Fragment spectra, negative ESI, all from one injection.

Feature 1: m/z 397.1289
173.0607 1 C11H9O2-
175.0762 7 C11H11O2-
253.1235 3 C17H17O2-
263.1440 2 C19H19O-
281.1532 1
291.1390 2 C20H19O2-
297.1130 2 C18H17O4-
309.1496 7 C20H21O3-
353.1395 1 C21H21O5-
397.1293 100 precursor
What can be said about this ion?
Ion formula C22H21O7-; adduct and structure open.

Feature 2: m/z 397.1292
119.0504 3 C8H7O-
157.0661 5 C11H9O-
158.0374 3 C10H6O2-•
159.0454 3 C10H7O2-
172.0533 4 C11H8O2-•
173.0610 8 C11H9O2-
175.0767 22 C11H11O2-
253.1236 4 C17H17O2-
309.1499 7 C20H21O3-
397.1296 100 precursor
Best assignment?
Ion formula C22H21O7-; adduct and structure open.

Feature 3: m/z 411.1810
87.0088 2 C3H3O3-
151.0765 2 C9H11O2-
161.0972 2
265.1595 2 C19H21O-
271.1703 2 C18H23O2-
305.1912 5 C22H25O-
309.1496 4 C20H21O3-
323.2018 6 C22H27O2-
367.1916 49 C23H27O4-
411.1814 100 precursor
Annotation?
Ion formula C24H27O6-; adduct and structure open.

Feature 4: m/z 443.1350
173.0611 5 C11H9O2-
175.0766 19 C11H11O2-
253.1238 4 C17H17O2-
309.1501 5 C20H21O3-
397.1298 100 C22H21O7-
Identity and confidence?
Ion formula C23H23O9-; adduct and structure open.

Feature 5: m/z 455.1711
117.0194 9 C4H5O4-
267.1753 8 C19H23O-
305.1906 3 C22H25O-
309.1494 3 C20H21O3-
311.1655 14 C20H23O3-
323.2018 4 C22H27O2-
355.1553 19 C21H23O5-
367.1917 37 C23H27O4-
411.1816 31 C24H27O6-
455.1716 100 precursor
What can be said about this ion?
Ion formula C25H27O8-; adduct and structure open.

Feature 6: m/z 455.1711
117.0194 10 C4H5O4-
267.1754 9 C19H23O-
305.1912 3 C22H25O-
309.1498 3 C20H21O3-
311.1655 16 C20H23O3-
323.2020 5 C22H27O2-
355.1555 22 C21H23O5-
367.1918 40 C23H27O4-
411.1815 37 C24H27O6-
455.1716 100 precursor
What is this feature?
Ion formula C25H27O8-; adduct and structure open. Likely class: Furopyrans.

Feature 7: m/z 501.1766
117.0198 4 C4H5O4-
311.1654 4 C20H23O3-
355.1559 6 C21H23O5-
367.1921 11 C23H27O4-
411.1815 13 C24H27O6-
455.1715 100 C25H27O8-
501.1772 70 precursor
Identity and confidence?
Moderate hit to Dehydroaustinol, C=C1C2(C=CC(=O)OC2(C)C)CCC2(C)C13OC14C(=O)OC(C)(C(=C)C12C(=O)OC4C)C3O; C25H28O8 as [M+HCOO]-. The formula is firmer than the structure. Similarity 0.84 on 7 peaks.

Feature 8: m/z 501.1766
117.0195 4 C4H5O4-
267.1747 3
311.1655 6 C20H23O3-
355.1555 8 C21H23O5-
367.1915 15 C23H27O4-
411.1820 18 C24H27O6-
455.1717 100 C25H27O8-
501.1774 55 precursor
Best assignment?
[M+HCOO]-, C25H28O8, C=C1C2(C=CC(=O)OC2(C)C)CCC2(C)C13OC14C(=O)OC(C)(C(=C)C12C(=O)OC4C)C3O, Dehydroaustinol [level 2] A positional isomer or stereoisomer could give the same spectrum. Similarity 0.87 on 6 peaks.

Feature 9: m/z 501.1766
117.0195 4 C4H5O4-
267.1753 4
311.1652 5 C20H23O3-
355.1554 6 C21H23O5-
367.1916 12 C23H27O4-
411.1814 13 C24H27O6-
455.1715 100 C25H27O8-
501.1775 47 precursor
Best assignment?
C25H28O8, seen as [M+HCOO]-. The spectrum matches Dehydroaustinol, C=C1C2(C=CC(=O)OC2(C)C)CCC2(C)C13OC14C(=O)OC(C)(C(=C)C12C(=O)OC4C)C3O (MSI level 2). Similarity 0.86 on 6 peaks.

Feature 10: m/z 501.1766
311.1661 5 C20H23O3-
355.1560 7 C21H23O5-
367.1919 13 C23H27O4-
411.1819 15 C24H27O6-
455.1716 100 C25H27O8-
501.1774 68 precursor
What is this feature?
Level 2: Dehydroaustinol | C25H28O8 | [M+HCOO]- | C=C1C2(C=CC(=O)OC2(C)C)CCC2(C)C13OC14C(=O)OC(C)(C(=C)C12C(=O)OC4C)C3O No standard was run, so an isomer is possible. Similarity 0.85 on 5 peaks.

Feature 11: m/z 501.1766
355.1541 6
367.1918 13 C23H27O4-
411.1812 13 C24H27O6-
455.1712 100 C25H27O8-
501.1770 55 precursor
Identity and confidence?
Ion formula C26H29O10-; adduct and structure open.

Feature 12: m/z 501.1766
355.1553 8 C21H23O5-
367.1921 13 C23H27O4-
411.1810 14 C24H27O6-
455.1714 100 C25H27O8-
501.1774 69 precursor
What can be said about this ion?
Ion formula C26H29O10-; adduct and structure open. Likely class: Furopyrans.

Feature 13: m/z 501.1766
367.1912 16 C23H27O4-
411.1809 13 C24H27O6-
455.1709 100 C25H27O8-
501.1766 58 precursor
Annotation?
Ion formula C26H29O10-; adduct and structure open.

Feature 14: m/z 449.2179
59.0136 57 C2H3O2-
87.0087 80 C3H3O3-
389.1971 54 C22H29O6-
449.2169 100 precursor
Which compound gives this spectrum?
Ion formula C24H33O8-; adduct and structure open.

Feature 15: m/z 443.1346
309.1501 5 C20H21O3-
397.1297 100 C22H21O7-
443.1353 9 precursor
Identity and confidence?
Ion formula C23H23O9-; adduct and structure open.

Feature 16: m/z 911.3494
117.0194 3
311.1651 4
355.1556 7 C21H23O5-
367.1918 12 C23H27O4-
411.1815 16 C24H27O6-
455.1716 100 C25H27O8-
911.3501 11 precursor
What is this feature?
Ion formula C50H55O16-; adduct and structure open.

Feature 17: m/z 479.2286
117.0195 5 C4H5O4-
335.2234 10 C20H31O4-
361.2025 2 C21H29O5-
435.2390 3 C24H35O7-
451.2343 2 C24H35O8-
479.2306 100 precursor
What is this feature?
Ion formula C25H35O9-; adduct and structure open.

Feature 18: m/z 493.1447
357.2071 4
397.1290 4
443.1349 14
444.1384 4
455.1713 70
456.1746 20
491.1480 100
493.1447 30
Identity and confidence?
No confident match or formula.

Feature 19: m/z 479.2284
117.0194 5 C4H5O4-
335.2231 9 C20H31O4-
435.2384 2 C24H35O7-
451.2339 2 C24H35O8-
479.2298 100 precursor
What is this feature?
Ion formula C25H35O9-; adduct and structure open.

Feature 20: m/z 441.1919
113.0247 18 C5H5O3-
395.1871 50 C24H27O5-
423.1819 23 C25H27O6-
441.1929 100 precursor
Identity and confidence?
Ion formula C25H29O7-; adduct and structure open.

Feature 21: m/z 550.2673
172.0407 6 C10H6NO2-
179.1193 11 C10H15N2O-
214.1563 4 C10H20N3O2-
253.1673 7 C12H21N4O2-
271.1783 5 C12H23N4O3-
352.1311 3 C19H18N3O4-
377.2199 10 C19H29N4O4-
419.2309 4 C21H31N4O5-
444.2264 4 C22H30N5O5-
550.2680 100 precursor
What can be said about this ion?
Likely formula C29H37N5O6 ([M-H]-, ion C29H36N5O6-).

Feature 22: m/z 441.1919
123.0454 52 C7H7O2-
355.1924 43 C22H27O4-
397.2027 100 C24H29O5-
441.1930 57 precursor
Identity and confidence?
Ion formula C25H29O7-; adduct and structure open.

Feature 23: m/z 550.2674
115.0879 14 C5H11N2O-
119.0505 17 C8H7O-
144.0457 15 C9H6NO-
172.0408 13 C10H6NO2-
179.1193 40 C10H15N2O-
196.1458 28 C10H18N3O-
214.1565 24 C10H20N3O2-
253.1674 23 C12H21N4O2-
377.2200 20 C19H29N4O4-
550.2679 100 precursor
Identity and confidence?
Likely formula C29H37N5O6 ([M-H]-, ion C29H36N5O6-).

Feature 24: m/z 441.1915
113.0245 57 C5H5O3-
395.1865 60 C24H27O5-
423.1814 26 C25H27O6-
441.1923 100 precursor
What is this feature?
Ion formula C25H29O7-; adduct and structure open.

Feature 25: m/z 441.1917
113.0244 8 C5H5O3-
395.1868 20 C24H27O5-
423.1817 12 C25H27O6-
441.1928 100 precursor
Annotation?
Ion formula C25H29O7-; adduct and structure open.

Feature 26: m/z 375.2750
265.2178 1 C17H29O2-
283.2280 5 C17H31O3-
297.2434 2 C18H33O3-
375.2754 100 precursor
Best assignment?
Likely formula C20H40O6 ([M-H]-, ion C20H39O6-).

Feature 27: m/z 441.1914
355.1915 28 C22H27O4-
395.1860 17 C24H27O5-
397.2020 74 C24H29O5-
441.1922 100 precursor
Best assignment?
Ion formula C25H29O7-; adduct and structure open.

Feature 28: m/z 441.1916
113.0246 9 C5H5O3-
395.1862 22 C24H27O5-
423.1816 13 C25H27O6-
441.1925 100 precursor
Identity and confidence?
Ion formula C25H29O7-; adduct and structure open.

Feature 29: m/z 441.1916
355.1920 27 C22H27O4-
395.1867 21 C24H27O5-
397.2023 67 C24H29O5-
441.1930 100 precursor
Annotation?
Ion formula C25H29O7-; adduct and structure open.

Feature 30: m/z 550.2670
172.0405 7 C10H6NO2-
179.1191 11 C10H15N2O-
214.1564 4 C10H20N3O2-
240.1356 4 C11H18N3O3-
253.1674 7 C12H21N4O2-
271.1781 5 C12H23N4O3-
377.2195 9 C19H29N4O4-
419.2307 3 C21H31N4O5-
444.2257 3 C22H30N5O5-
550.2678 100 precursor
Identity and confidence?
Likely formula C29H37N5O6 ([M-H]-, ion C29H36N5O6-).

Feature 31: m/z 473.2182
75.0086 8 C2H3O3-
293.1915 11 C21H25O-
397.2032 4 C24H29O5-
399.1813 5 C23H27O6-
413.1975 8 C24H29O6-
431.2080 80 C24H31O7-
445.2243 8 C25H33O7-
473.2193 100 precursor
Annotation?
Ion formula C26H33O8-; adduct and structure open.

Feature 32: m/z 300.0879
136.0407 26 C7H6NO2-
243.0540 12 C13H9NO4-•
258.0775 100 C14H12NO4-
300.0882 49 precursor
What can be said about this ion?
Likely formula C16H15NO5 ([M-H]-, ion C16H14NO5-).

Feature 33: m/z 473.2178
59.0135 14 C2H3O2-
293.1911 17 C21H25O-
431.2076 100 C24H31O7-
473.2201 49 precursor
Best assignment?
Ion formula C26H33O8-; adduct and structure open.

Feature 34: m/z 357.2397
59.0135 5 C2H3O2-
116.0718 23 C5H10NO2-
129.1035 34 C6H13N2O-
173.0932 4 C7H13N2O3-
185.1297 8 C9H17N2O2-
215.1040 5 C9H15N2O4-
229.1197 21 C10H17N2O4-
357.2399 100 precursor
Which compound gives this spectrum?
Likely formula C18H34N2O5 ([M-H]-, ion C18H33N2O5-).
Ranked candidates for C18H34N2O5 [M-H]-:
- CCCCCCCCC(O)CC(=O)NCC(=O)NC(C(=O)O)C(C)C (in silico) 15%
- CCCCCCCC(O)CC(=O)NC(C)C(=O)NC(C(=O)O)C(C)C (in silico) 6%
- none of these 79%

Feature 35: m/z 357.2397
116.0718 23 C5H10NO2-
129.1035 33 C6H13N2O-
173.0934 4 C7H13N2O3-
185.1297 6 C9H17N2O2-
215.1040 6 C9H15N2O4-
229.1196 18 C10H17N2O4-
313.1814 13
325.1812 4
357.2406 100 precursor
Which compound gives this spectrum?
Likely formula C18H34N2O5 ([M-H]-, ion C18H33N2O5-). Likely class: Carboxylic acids and derivatives.
Ranked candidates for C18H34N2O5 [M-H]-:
- CCCCCCCCC(O)CC(=O)NCC(=O)NC(C(=O)O)C(C)C (in silico) 15%
- CCCCCCCC(O)CC(=O)NC(C)C(=O)NC(C(=O)O)C(C)C (in silico) 6%
- none of these 79%

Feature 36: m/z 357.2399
59.0136 7 C2H3O2-
112.0406 3
116.0718 43 C5H10NO2-
129.1034 100 C6H13N2O-
173.0932 5 C7H13N2O3-
185.1295 6 C9H17N2O2-
215.1035 3
229.1194 13 C10H17N2O4-
357.2398 65 precursor
Which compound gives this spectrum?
Likely formula C18H34N2O5 ([M-H]-, ion C18H33N2O5-). Likely class: Carboxylic acids and derivatives.
Ranked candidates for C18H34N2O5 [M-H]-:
- CCCCCCCCC(O)CC(=O)NCC(=O)NC(C(=O)O)C(C)C (in silico) 15%
- CCCCCCCC(O)CC(=O)NC(C)C(=O)NC(C(=O)O)C(C)C (in silico) 6%
- none of these 79%

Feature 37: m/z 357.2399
116.0719 40 C5H10NO2-
129.1035 100 C6H13N2O-
215.1044 6 C9H15N2O4-
229.1198 19 C10H17N2O4-
313.1811 10
357.2403 58 precursor
Annotation?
Likely formula C18H34N2O5 ([M-H]-, ion C18H33N2O5-). Likely class: Carboxylic acids and derivatives.
Ranked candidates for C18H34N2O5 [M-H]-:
- CCCCCCCCC(O)CC(=O)NCC(=O)NC(C(=O)O)C(C)C (in silico) 15%
- CCCCCCCC(O)CC(=O)NC(C)C(=O)NC(C(=O)O)C(C)C (in silico) 6%
- none of these 79%

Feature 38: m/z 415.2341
97.0660 13 C6H9O-
125.0974 99 C8H13O-
171.1029 100 C9H15O3-
187.0977 33 C9H15O4-
243.1241 21 C12H19O5-
261.1346 30 C12H21O6-
415.2350 31 precursor
Best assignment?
Ion formula C21H35O8-; adduct and structure open.
